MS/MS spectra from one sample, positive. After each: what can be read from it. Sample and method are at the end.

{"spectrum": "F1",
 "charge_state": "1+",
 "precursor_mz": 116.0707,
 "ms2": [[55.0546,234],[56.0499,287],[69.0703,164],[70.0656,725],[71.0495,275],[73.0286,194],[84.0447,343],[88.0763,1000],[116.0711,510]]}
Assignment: The ion is C5H10NO2+. Observed at 7.7 min. CE 35.
Annotated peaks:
- 116.0711 C5H10NO2+ (precursor)
- 88.0763 C4H10NO+ (loss of CO)
- 84.0447 C4H6NO+ (loss of CH4O)
- 73.0286 C3H5O2+ (loss of C2H5N)
- 71.0495 C4H7O+ (loss of CH3NO)
- 70.0656 C4H8N+ (loss of CH2O2)
- 56.0499 C3H6N+ (loss of C2H4O2)
- 55.0546 C4H7+ (loss of CH3NO2)

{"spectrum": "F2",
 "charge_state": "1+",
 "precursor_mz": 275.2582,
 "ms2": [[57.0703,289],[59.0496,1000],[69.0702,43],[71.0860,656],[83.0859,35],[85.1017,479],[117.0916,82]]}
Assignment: C16H35O3+; most likely C16H34O3 as [M+H]+. No structure assigned. Observed at 7.7 min. CE 35.
Annotated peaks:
- 117.0916 C6H13O2+ (loss of C10H22O)
- 85.1017 C6H13+ (loss of C10H22O3)
- 71.0860 C5H11+
- 69.0702 C5H9+
- 59.0496 C3H7O+
- 57.0703 C4H9+
Chance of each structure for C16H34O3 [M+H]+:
- 1-(1-decoxypropan-2-yloxy)propan-2-ol, CCCCCCCCCCOCC(C)OCC(C)O, p=11%
- CC(C)CCCC(C)CCOCC(C)OCC(C)O (in silico), p=8%
- not listed, p=81%

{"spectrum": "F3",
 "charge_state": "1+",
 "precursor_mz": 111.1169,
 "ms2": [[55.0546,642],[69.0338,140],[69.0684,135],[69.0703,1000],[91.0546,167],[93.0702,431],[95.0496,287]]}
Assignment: The ion is C8H15+. Observed at 7.7 min. CE 35.
Annotated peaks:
- 69.0703 C5H9+ (loss of C3H6)
- 55.0546 C4H7+ (loss of C4H8)

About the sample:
Source: Vibrio cholerae
Instrument: Thermo Fusion Orbitrap
Strain: N16961 background
Genotype: wild type
Method: rp pos
Material: bacterial cells
Sample metadata: sample source: Bacterial origin
Study: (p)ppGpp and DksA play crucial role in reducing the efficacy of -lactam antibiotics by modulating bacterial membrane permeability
